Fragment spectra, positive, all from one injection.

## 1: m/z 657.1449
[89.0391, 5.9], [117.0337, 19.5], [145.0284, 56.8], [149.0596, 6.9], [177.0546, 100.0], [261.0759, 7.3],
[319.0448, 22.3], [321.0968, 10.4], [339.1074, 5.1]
Ion formula C31H29O16+; adduct and structure open. Estimated probability 0.99. CE 27.5.
Peaks: 89.0391 = C7H5+; 117.0337 = C8H5O+; 145.0284 = C9H5O2+; 149.0596 = C9H9O2+; 177.0546 = C10H9O3+; 261.0759 = C14H13O5+; 319.0448 = C15H11O8+; 321.0968 = C16H17O7+; 339.1074 = C16H19O8+

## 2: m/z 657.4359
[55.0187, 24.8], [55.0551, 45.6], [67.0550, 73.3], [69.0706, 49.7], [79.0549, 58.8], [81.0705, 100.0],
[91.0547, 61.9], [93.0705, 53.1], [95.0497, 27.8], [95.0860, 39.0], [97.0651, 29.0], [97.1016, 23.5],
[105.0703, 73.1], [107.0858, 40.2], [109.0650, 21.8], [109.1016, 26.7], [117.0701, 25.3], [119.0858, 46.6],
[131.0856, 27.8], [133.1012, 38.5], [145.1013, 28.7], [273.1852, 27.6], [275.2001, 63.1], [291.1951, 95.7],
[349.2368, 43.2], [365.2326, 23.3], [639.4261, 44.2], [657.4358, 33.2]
Ion formula C39H61O8+; adduct and structure open. Estimated probability 0.93. CE 27.5.
Peaks: 55.0187 = C3H3O+; 55.0551 = C4H7+; 67.0550 = C5H7+; 69.0706 = C5H9+; 79.0549 = C6H7+; 81.0705 = C6H9+; 91.0547 = C7H7+; 93.0705 = C7H9+; 95.0497 = C6H7O+; 95.0860 = C7H11+; 97.0651 = C6H9O+; 97.1016 = C7H13+; 105.0703 = C8H9+; 107.0858 = C8H11+; 109.0650 = C7H9O+; 109.1016 = C8H13+; 117.0701 = C9H9+; 119.0858 = C9H11+; 131.0856 = C10H11+; 133.1012 = C10H13+; 145.1013 = C11H13+; 273.1852 = C18H25O2+; 275.2001 = C18H27O2+; 291.1951 = C18H27O3+; 349.2368 = C21H33O4+; 365.2326 = C21H33O5+; 639.4261 = C39H59O7+ (H2O lost); 657.4358 = precursor

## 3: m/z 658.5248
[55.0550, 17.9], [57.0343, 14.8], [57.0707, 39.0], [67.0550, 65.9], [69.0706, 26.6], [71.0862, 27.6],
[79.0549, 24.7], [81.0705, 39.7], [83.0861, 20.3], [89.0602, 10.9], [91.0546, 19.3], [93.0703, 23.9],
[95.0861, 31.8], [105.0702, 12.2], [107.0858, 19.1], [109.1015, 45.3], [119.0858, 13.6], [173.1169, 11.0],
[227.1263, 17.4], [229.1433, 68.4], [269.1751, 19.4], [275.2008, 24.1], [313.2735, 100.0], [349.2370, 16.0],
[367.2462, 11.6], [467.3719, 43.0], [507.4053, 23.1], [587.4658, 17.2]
C37H72NO8+; most likely C37H68O8 as [M+NH4]+. No structure assigned. Estimated probability 0.93. CE 27.5.
Peaks: 55.0550 = C4H7+; 57.0343 = C3H5O+; 57.0707 = C4H9+; 67.0550 = C5H7+; 69.0706 = C5H9+; 71.0862 = C5H11+; 79.0549 = C6H7+; 81.0705 = C6H9+; 83.0861 = C6H11+; 91.0546 = C7H7+; 93.0703 = C7H9+; 95.0861 = C7H11+; 105.0702 = C8H9+; 107.0858 = C8H11+; 109.1015 = C8H13+; 119.0858 = C9H11+; 173.1169 = C9H17O3+; 229.1433 = C12H21O4+; 269.1751 = C15H25O4+; 275.2008 = C18H27O2+; 313.2735 = C19H37O3+; 349.2370 = C21H33O4+; 587.4658 = C37H63O5+ (H9NO3 lost)

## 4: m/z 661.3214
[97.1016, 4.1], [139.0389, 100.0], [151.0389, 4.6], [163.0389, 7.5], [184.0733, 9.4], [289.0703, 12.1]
Ion formula C35H49O12+; adduct and structure open. Estimated probability 0.96. CE 27.5.
Peaks: 97.1016 = C7H13+; 139.0389 = C7H7O3+; 151.0389 = C8H7O3+; 163.0389 = C9H7O3+; 289.0703 = C15H13O6+

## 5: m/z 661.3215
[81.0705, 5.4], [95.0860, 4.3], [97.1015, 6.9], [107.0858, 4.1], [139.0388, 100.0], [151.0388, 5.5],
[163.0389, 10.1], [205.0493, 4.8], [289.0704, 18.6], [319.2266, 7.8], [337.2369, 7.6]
Ion formula C35H49O12+; adduct and structure open. Estimated probability 0.96. CE 27.5.
Peaks: 81.0705 = C6H9+; 95.0860 = C7H11+; 97.1015 = C7H13+; 107.0858 = C8H11+; 139.0388 = C7H7O3+; 151.0388 = C8H7O3+; 163.0389 = C9H7O3+; 205.0493 = C11H9O4+; 289.0704 = C15H13O6+; 319.2266 = C20H31O3+; 337.2369 = C20H33O4+

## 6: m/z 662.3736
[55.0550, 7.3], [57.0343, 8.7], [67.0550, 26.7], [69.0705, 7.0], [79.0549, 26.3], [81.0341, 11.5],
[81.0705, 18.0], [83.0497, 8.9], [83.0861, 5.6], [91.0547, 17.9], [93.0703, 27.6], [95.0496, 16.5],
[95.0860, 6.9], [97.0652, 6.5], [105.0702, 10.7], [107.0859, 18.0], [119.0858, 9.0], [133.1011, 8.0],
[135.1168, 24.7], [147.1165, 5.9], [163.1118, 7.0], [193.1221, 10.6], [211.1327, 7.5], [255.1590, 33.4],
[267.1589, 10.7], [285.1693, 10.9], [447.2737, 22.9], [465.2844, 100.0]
C32H56NO13+; most likely C32H52O13 as [M+NH4]+. No structure assigned. Estimated probability 0.93. CE 27.5.
Peaks: 55.0550 = C4H7+; 57.0343 = C3H5O+; 67.0550 = C5H7+; 69.0705 = C5H9+; 79.0549 = C6H7+; 81.0341 = C5H5O+; 81.0705 = C6H9+; 83.0497 = C5H7O+; 83.0861 = C6H11+; 91.0547 = C7H7+; 93.0703 = C7H9+; 95.0496 = C6H7O+; 95.0860 = C7H11+; 97.0652 = C6H9O+; 105.0702 = C8H9+; 107.0859 = C8H11+; 119.0858 = C9H11+; 133.1011 = C10H13+; 135.1168 = C10H15+; 147.1165 = C11H15+; 163.1118 = C11H15O+; 193.1221 = C12H17O2+; 211.1327 = C12H19O3+; 255.1590 = C14H23O4+; 267.1589 = C15H23O4+; 285.1693 = C15H25O5+; 465.2844 = C26H41O7+ (C6H15NO6 lost)

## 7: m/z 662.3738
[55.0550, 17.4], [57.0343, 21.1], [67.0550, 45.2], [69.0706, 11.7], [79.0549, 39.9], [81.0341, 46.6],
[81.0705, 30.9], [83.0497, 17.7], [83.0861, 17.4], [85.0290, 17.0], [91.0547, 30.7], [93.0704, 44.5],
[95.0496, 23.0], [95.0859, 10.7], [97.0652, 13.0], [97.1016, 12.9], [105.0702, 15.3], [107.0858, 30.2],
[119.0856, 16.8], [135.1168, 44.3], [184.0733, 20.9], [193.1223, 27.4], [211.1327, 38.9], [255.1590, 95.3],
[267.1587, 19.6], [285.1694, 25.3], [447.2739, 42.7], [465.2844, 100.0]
C32H56NO13+; most likely C32H52O13 as [M+NH4]+. No structure assigned. Estimated probability 0.93. CE 27.5.
Peaks: 55.0550 = C4H7+; 57.0343 = C3H5O+; 67.0550 = C5H7+; 69.0706 = C5H9+; 79.0549 = C6H7+; 81.0341 = C5H5O+; 81.0705 = C6H9+; 83.0497 = C5H7O+; 83.0861 = C6H11+; 85.0290 = C4H5O2+; 91.0547 = C7H7+; 93.0704 = C7H9+; 95.0496 = C6H7O+; 95.0859 = C7H11+; 97.0652 = C6H9O+; 97.1016 = C7H13+; 105.0702 = C8H9+; 107.0858 = C8H11+; 119.0856 = C9H11+; 135.1168 = C10H15+; 184.0733 = C9H12O4+•; 193.1223 = C12H17O2+; 211.1327 = C12H19O3+; 255.1590 = C14H23O4+; 267.1587 = C15H23O4+; 285.1694 = C15H25O5+; 465.2844 = C26H41O7+ (C6H15NO6 lost)

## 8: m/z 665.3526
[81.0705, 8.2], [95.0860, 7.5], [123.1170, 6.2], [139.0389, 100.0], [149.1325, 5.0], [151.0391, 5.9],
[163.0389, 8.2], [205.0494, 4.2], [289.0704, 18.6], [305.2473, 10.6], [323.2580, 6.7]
Ion formula C35H53O12+; adduct and structure open. Estimated probability 0.99. CE 27.5.
Peaks: 81.0705 = C6H9+; 95.0860 = C7H11+; 123.1170 = C9H15+; 139.0389 = C7H7O3+; 149.1325 = C11H17+; 151.0391 = C8H7O3+; 163.0389 = C9H7O3+; 205.0494 = C11H9O4+; 289.0704 = C15H13O6+; 305.2473 = C20H33O2+; 323.2580 = C20H35O3+

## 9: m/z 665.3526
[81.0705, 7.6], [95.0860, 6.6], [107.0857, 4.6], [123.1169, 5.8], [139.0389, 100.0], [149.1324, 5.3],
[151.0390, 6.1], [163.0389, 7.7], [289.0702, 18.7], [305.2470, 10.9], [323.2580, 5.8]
Ion formula C35H53O12+; adduct and structure open. Estimated probability 0.99. CE 27.5.
Peaks: 81.0705 = C6H9+; 95.0860 = C7H11+; 107.0857 = C8H11+; 123.1169 = C9H15+; 139.0389 = C7H7O3+; 149.1324 = C11H17+; 151.0390 = C8H7O3+; 163.0389 = C9H7O3+; 289.0702 = C15H13O6+; 305.2470 = C20H33O2+; 323.2580 = C20H35O3+

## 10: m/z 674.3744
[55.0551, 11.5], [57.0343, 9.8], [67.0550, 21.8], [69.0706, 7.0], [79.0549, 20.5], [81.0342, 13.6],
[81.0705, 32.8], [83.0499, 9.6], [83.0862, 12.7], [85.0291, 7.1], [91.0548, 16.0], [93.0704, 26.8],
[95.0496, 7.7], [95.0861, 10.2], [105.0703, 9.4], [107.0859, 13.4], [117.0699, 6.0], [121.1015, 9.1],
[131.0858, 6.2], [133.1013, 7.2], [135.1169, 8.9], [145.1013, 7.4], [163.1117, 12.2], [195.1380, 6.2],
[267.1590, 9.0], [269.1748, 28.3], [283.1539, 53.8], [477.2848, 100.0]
C33H56NO13+; most likely C33H52O13 as [M+NH4]+. No structure assigned. Estimated probability 0.96. CE 27.5.
Peaks: 55.0551 = C4H7+; 57.0343 = C3H5O+; 67.0550 = C5H7+; 69.0706 = C5H9+; 79.0549 = C6H7+; 81.0342 = C5H5O+; 81.0705 = C6H9+; 83.0499 = C5H7O+; 83.0862 = C6H11+; 85.0291 = C4H5O2+; 91.0548 = C7H7+; 93.0704 = C7H9+; 95.0496 = C6H7O+; 95.0861 = C7H11+; 105.0703 = C8H9+; 107.0859 = C8H11+; 117.0699 = C9H9+; 121.1015 = C9H13+; 131.0858 = C10H11+; 133.1013 = C10H13+; 135.1169 = C10H15+; 145.1013 = C11H13+; 163.1117 = C11H15O+; 195.1380 = C12H19O2+; 267.1590 = C15H23O4+; 269.1748 = C15H25O4+; 283.1539 = C15H23O5+; 477.2848 = C27H41O7+ (C6H15NO6 lost)

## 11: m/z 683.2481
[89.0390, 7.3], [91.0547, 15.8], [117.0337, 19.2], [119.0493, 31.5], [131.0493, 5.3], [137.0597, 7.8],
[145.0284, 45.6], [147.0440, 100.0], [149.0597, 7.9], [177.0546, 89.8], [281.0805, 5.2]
Ion formula C39H39O11+; adduct and structure open. Estimated probability 0.99. CE 27.5.
Peaks: 89.0390 = C7H5+; 91.0547 = C7H7+; 117.0337 = C8H5O+; 119.0493 = C8H7O+; 131.0493 = C9H7O+; 137.0597 = C8H9O2+; 145.0284 = C9H5O2+; 147.0440 = C9H7O2+; 149.0597 = C9H9O2+; 177.0546 = C10H9O3+; 281.0805 = C17H13O4+

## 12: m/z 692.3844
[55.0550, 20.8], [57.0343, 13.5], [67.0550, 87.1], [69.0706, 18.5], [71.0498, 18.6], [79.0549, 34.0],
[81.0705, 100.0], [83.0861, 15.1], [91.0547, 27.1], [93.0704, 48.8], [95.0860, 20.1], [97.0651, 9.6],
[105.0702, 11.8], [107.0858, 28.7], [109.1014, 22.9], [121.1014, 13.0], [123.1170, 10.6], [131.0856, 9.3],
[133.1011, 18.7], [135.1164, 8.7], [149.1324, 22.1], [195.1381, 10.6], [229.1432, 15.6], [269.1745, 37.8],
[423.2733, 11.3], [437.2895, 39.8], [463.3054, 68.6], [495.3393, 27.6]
Ion formula C33H58NO14+; adduct and structure open. Estimated probability 0.96. CE 27.5.
Peaks: 55.0550 = C4H7+; 57.0343 = C3H5O+; 67.0550 = C5H7+; 69.0706 = C5H9+; 71.0498 = C4H7O+; 79.0549 = C6H7+; 81.0705 = C6H9+; 83.0861 = C6H11+; 91.0547 = C7H7+; 93.0704 = C7H9+; 95.0860 = C7H11+; 97.0651 = C6H9O+; 105.0702 = C8H9+; 107.0858 = C8H11+; 109.1014 = C8H13+; 121.1014 = C9H13+; 123.1170 = C9H15+; 131.0856 = C10H11+; 133.1011 = C10H13+; 135.1164 = C10H15+; 149.1324 = C11H17+; 195.1381 = C12H19O2+; 229.1432 = C12H21O4+; 269.1745 = C15H25O4+; 423.2733 = C24H39O6+; 437.2895 = C25H41O6+; 463.3054 = C27H43O6+

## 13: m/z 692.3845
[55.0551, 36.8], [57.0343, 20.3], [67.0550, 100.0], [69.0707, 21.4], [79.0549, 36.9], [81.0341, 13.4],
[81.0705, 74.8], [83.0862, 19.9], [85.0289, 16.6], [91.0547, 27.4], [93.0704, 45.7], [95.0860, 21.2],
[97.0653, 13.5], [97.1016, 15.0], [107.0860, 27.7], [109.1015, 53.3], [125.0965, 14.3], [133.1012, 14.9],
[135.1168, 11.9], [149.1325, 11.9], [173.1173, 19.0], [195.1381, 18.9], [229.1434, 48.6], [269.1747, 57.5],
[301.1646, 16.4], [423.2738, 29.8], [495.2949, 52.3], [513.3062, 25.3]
C33H58NO14+; most likely C33H54O14 as [M+NH4]+. No structure assigned. Estimated probability 0.95. CE 27.5.
Peaks: 55.0551 = C4H7+; 57.0343 = C3H5O+; 67.0550 = C5H7+; 69.0707 = C5H9+; 79.0549 = C6H7+; 81.0341 = C5H5O+; 81.0705 = C6H9+; 83.0862 = C6H11+; 85.0289 = C4H5O2+; 91.0547 = C7H7+; 93.0704 = C7H9+; 95.0860 = C7H11+; 97.0653 = C6H9O+; 97.1016 = C7H13+; 107.0860 = C8H11+; 109.1015 = C8H13+; 125.0965 = C8H13O+; 133.1012 = C10H13+; 135.1168 = C10H15+; 149.1325 = C11H17+; 173.1173 = C9H17O3+; 195.1381 = C12H19O2+; 229.1434 = C12H21O4+; 269.1747 = C15H25O4+; 301.1646 = C15H25O6+; 423.2738 = C24H39O6+; 495.2949 = C27H43O8+ (C6H15NO6 lost); 513.3062 = C27H45O9+ (C6H13NO5 lost)

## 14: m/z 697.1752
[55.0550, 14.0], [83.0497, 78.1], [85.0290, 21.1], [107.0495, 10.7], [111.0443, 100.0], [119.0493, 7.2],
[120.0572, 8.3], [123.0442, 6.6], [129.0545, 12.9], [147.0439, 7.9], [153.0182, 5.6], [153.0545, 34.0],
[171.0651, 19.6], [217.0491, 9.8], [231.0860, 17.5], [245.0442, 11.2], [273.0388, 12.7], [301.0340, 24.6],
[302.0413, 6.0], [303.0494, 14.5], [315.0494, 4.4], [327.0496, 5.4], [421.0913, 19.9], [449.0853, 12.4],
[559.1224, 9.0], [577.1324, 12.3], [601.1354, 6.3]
C34H33O16+; most likely C34H32O16 as [M+H]+. No structure assigned. Estimated probability 0.98. CE 27.5.
Peaks: 55.0550 = C4H7+; 83.0497 = C5H7O+; 85.0290 = C4H5O2+; 107.0495 = C7H7O+; 111.0443 = C6H7O2+; 119.0493 = C8H7O+; 123.0442 = C7H7O2+; 129.0545 = C6H9O3+; 147.0439 = C9H7O2+; 153.0182 = C7H5O4+; 153.0545 = C8H9O3+; 171.0651 = C8H11O4+; 217.0491 = C12H9O4+; 231.0860 = C10H15O6+; 245.0442 = C13H9O5+; 273.0388 = C14H9O6+; 301.0340 = C15H9O7+; 303.0494 = C15H11O7+; 315.0494 = C16H11O7+; 327.0496 = C17H11O7+; 421.0913 = C23H17O8+; 559.1224 = C30H23O11+ (C4H10O5 lost); 601.1354 = C32H25O12+ (C2H8O4 lost)

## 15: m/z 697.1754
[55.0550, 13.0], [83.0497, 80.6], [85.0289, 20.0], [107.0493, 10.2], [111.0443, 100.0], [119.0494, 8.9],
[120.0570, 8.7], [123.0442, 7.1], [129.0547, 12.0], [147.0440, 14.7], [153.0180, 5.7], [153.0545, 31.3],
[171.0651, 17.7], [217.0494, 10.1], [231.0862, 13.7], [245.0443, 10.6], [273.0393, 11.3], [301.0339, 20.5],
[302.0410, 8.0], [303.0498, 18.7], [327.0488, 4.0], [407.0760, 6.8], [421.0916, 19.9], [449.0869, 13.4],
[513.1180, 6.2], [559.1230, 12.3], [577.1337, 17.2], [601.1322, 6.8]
C34H33O16+; most likely C34H32O16 as [M+H]+. No structure assigned. Estimated probability 0.98. CE 27.5.
Peaks: 55.0550 = C4H7+; 83.0497 = C5H7O+; 85.0289 = C4H5O2+; 107.0493 = C7H7O+; 111.0443 = C6H7O2+; 119.0494 = C8H7O+; 123.0442 = C7H7O2+; 129.0547 = C6H9O3+; 147.0440 = C9H7O2+; 153.0180 = C7H5O4+; 153.0545 = C8H9O3+; 171.0651 = C8H11O4+; 217.0494 = C12H9O4+; 231.0862 = C10H15O6+; 245.0443 = C13H9O5+; 273.0393 = C14H9O6+; 301.0339 = C15H9O7+; 303.0498 = C15H11O7+; 407.0760 = C22H15O8+; 421.0916 = C23H17O8+; 449.0869 = C24H17O9+; 513.1180 = C29H21O9+ (C5H12O7 lost); 559.1230 = C30H23O11+ (C4H10O5 lost); 577.1337 = C30H25O12+ (C4H8O4 lost)

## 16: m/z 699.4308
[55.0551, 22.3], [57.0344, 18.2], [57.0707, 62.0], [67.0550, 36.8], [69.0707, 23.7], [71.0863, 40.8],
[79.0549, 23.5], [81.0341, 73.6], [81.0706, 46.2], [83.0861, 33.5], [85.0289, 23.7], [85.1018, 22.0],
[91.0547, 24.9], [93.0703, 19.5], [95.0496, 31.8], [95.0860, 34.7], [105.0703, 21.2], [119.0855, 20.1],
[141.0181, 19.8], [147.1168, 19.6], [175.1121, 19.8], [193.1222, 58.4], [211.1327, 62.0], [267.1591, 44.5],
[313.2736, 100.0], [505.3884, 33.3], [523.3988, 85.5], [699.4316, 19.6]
Ion formula C37H63O12+; adduct and structure open. Estimated probability 0.93. CE 27.5.
Peaks: 55.0551 = C4H7+; 57.0344 = C3H5O+; 57.0707 = C4H9+; 67.0550 = C5H7+; 69.0707 = C5H9+; 71.0863 = C5H11+; 79.0549 = C6H7+; 81.0341 = C5H5O+; 81.0706 = C6H9+; 83.0861 = C6H11+; 85.0289 = C4H5O2+; 85.1018 = C6H13+; 91.0547 = C7H7+; 93.0703 = C7H9+; 95.0496 = C6H7O+; 95.0860 = C7H11+; 105.0703 = C8H9+; 119.0855 = C9H11+; 141.0181 = C6H5O4+; 147.1168 = C11H15+; 175.1121 = C12H15O+; 193.1222 = C12H17O2+; 211.1327 = C12H19O3+; 267.1591 = C15H23O4+; 313.2736 = C19H37O3+; 505.3884 = C31H53O5+ (C6H10O7 lost); 523.3988 = C31H55O6+ (C6H8O6 lost); 699.4316 = precursor

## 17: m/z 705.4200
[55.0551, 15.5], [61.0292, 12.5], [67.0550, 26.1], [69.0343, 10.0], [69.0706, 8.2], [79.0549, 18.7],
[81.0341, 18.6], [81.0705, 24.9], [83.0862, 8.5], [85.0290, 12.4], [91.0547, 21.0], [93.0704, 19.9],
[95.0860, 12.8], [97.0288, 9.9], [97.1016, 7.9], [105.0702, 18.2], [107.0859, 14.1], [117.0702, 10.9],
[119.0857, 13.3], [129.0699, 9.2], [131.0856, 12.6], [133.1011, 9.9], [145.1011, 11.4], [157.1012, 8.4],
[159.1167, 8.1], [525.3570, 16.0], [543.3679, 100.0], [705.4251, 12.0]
Ion formula C39H61O11+; adduct and structure open. Estimated probability 0.96. CE 27.5.
Peaks: 55.0551 = C4H7+; 61.0292 = C2H5O2+; 67.0550 = C5H7+; 69.0343 = C4H5O+; 69.0706 = C5H9+; 79.0549 = C6H7+; 81.0341 = C5H5O+; 81.0705 = C6H9+; 83.0862 = C6H11+; 85.0290 = C4H5O2+; 91.0547 = C7H7+; 93.0704 = C7H9+; 95.0860 = C7H11+; 97.0288 = C5H5O2+; 97.1016 = C7H13+; 105.0702 = C8H9+; 107.0859 = C8H11+; 117.0702 = C9H9+; 119.0857 = C9H11+; 129.0699 = C10H9+; 131.0856 = C10H11+; 133.1011 = C10H13+; 145.1011 = C11H13+; 157.1012 = C12H13+; 159.1167 = C12H15+; 525.3570 = C33H49O5+ (C6H12O6 lost); 543.3679 = C33H51O6+ (C6H10O5 lost); 705.4251 = precursor

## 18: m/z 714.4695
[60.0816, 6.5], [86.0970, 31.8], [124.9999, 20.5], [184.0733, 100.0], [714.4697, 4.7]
Ion formula C38H69NO9P+; adduct and structure open. Estimated probability 0.90. CE 27.5.
Peaks: 60.0816 = C3H10N+; 86.0970 = C5H12N+; 124.9999 = C2H6O4P+; 184.0733 = C5H15NO4P+; 714.4697 = precursor

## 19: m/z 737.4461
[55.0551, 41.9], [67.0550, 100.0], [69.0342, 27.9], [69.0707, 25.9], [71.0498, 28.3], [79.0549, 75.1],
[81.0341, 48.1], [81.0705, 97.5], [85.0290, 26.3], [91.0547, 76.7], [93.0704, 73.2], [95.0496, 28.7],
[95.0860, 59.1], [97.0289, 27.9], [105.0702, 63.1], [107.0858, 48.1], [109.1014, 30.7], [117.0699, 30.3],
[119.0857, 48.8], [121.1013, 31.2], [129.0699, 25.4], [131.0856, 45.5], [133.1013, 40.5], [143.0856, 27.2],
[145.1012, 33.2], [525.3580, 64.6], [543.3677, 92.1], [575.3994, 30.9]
Ion formula C40H65O12+; adduct and structure open. Estimated probability 0.95. CE 27.5.
Peaks: 55.0551 = C4H7+; 67.0550 = C5H7+; 69.0342 = C4H5O+; 69.0707 = C5H9+; 71.0498 = C4H7O+; 79.0549 = C6H7+; 81.0341 = C5H5O+; 81.0705 = C6H9+; 85.0290 = C4H5O2+; 91.0547 = C7H7+; 93.0704 = C7H9+; 95.0496 = C6H7O+; 95.0860 = C7H11+; 97.0289 = C5H5O2+; 105.0702 = C8H9+; 107.0858 = C8H11+; 109.1014 = C8H13+; 117.0699 = C9H9+; 119.0857 = C9H11+; 121.1013 = C9H13+; 129.0699 = C10H9+; 131.0856 = C10H11+; 133.1013 = C10H13+; 143.0856 = C11H11+; 145.1012 = C11H13+; 525.3580 = C33H49O5+; 543.3677 = C33H51O6+ (C7H14O6 lost)

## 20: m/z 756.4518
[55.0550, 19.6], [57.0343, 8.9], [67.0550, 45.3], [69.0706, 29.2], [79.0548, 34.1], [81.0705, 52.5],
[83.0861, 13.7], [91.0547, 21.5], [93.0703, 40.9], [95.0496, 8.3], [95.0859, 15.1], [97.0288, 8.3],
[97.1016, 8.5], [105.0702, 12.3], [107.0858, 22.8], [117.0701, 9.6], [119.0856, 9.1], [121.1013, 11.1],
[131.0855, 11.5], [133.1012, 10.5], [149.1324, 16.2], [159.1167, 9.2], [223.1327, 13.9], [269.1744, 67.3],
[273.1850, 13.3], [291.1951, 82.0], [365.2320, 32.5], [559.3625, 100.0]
C39H66NO13+; most likely C39H62O13 as [M+NH4]+. No structure assigned. Estimated probability 0.94. CE 27.5.
Peaks: 55.0550 = C4H7+; 57.0343 = C3H5O+; 67.0550 = C5H7+; 69.0706 = C5H9+; 79.0548 = C6H7+; 81.0705 = C6H9+; 83.0861 = C6H11+; 91.0547 = C7H7+; 93.0703 = C7H9+; 95.0496 = C6H7O+; 95.0859 = C7H11+; 97.0288 = C5H5O2+; 97.1016 = C7H13+; 105.0702 = C8H9+; 107.0858 = C8H11+; 117.0701 = C9H9+; 119.0856 = C9H11+; 121.1013 = C9H13+; 131.0855 = C10H11+; 133.1012 = C10H13+; 149.1324 = C11H17+; 159.1167 = C12H15+; 223.1327 = C13H19O3+; 269.1744 = C15H25O4+; 273.1850 = C18H25O2+; 291.1951 = C18H27O3+; 365.2320 = C21H33O5+; 559.3625 = C33H51O7+ (C6H15NO6 lost)

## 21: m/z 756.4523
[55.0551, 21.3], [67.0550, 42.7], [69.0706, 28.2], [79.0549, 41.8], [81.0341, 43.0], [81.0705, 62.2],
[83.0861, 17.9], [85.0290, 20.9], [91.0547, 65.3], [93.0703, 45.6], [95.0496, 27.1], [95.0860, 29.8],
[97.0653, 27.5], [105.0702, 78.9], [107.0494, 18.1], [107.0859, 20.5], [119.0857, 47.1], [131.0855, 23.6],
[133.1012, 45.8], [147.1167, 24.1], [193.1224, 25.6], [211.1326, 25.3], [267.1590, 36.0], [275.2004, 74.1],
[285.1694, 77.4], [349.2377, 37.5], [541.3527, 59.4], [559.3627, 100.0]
C39H66NO13+; most likely C39H62O13 as [M+NH4]+. No structure assigned. Estimated probability 0.92. CE 27.5.
Peaks: 55.0551 = C4H7+; 67.0550 = C5H7+; 69.0706 = C5H9+; 79.0549 = C6H7+; 81.0341 = C5H5O+; 81.0705 = C6H9+; 83.0861 = C6H11+; 85.0290 = C4H5O2+; 91.0547 = C7H7+; 93.0703 = C7H9+; 95.0496 = C6H7O+; 95.0860 = C7H11+; 97.0653 = C6H9O+; 105.0702 = C8H9+; 107.0494 = C7H7O+; 107.0859 = C8H11+; 119.0857 = C9H11+; 131.0855 = C10H11+; 133.1012 = C10H13+; 147.1167 = C11H15+; 193.1224 = C12H17O2+; 211.1326 = C12H19O3+; 267.1590 = C15H23O4+; 275.2004 = C18H27O2+; 285.1694 = C15H25O5+; 349.2377 = C21H33O4+; 559.3627 = C33H51O7+ (C6H15NO6 lost)

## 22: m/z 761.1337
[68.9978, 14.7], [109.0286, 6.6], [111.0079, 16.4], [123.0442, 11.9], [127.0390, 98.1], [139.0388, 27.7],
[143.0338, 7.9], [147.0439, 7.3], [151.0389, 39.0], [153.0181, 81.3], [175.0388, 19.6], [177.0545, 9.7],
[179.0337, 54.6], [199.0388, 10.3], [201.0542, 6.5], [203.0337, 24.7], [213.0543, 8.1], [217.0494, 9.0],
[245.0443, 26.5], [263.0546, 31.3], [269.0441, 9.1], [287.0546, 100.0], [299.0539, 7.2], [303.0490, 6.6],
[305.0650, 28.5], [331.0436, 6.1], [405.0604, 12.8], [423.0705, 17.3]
C37H29O18+; most likely C37H28O18 as [M+H]+. No structure assigned. Estimated probability 0.96. CE 27.5.
Peaks: 68.9978 = C3HO2+; 109.0286 = C6H5O2+; 111.0079 = C5H3O3+; 123.0442 = C7H7O2+; 127.0390 = C6H7O3+; 139.0388 = C7H7O3+; 143.0338 = C6H7O4+; 147.0439 = C9H7O2+; 151.0389 = C8H7O3+; 153.0181 = C7H5O4+; 175.0388 = C10H7O3+; 177.0545 = C10H9O3+; 179.0337 = C9H7O4+; 199.0388 = C12H7O3+; 201.0542 = C12H9O3+; 203.0337 = C11H7O4+; 213.0543 = C13H9O3+; 217.0494 = C12H9O4+; 245.0443 = C13H9O5+; 263.0546 = C13H11O6+; 269.0441 = C15H9O5+; 287.0546 = C15H11O6+; 305.0650 = C15H13O7+; 405.0604 = C22H13O8+; 423.0705 = C22H15O9+

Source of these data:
Study organism: Morella rubra
MS platform: Q Exactive
Study: Reference metabolome of Morella rubra, several tissues, redundant spectra removed
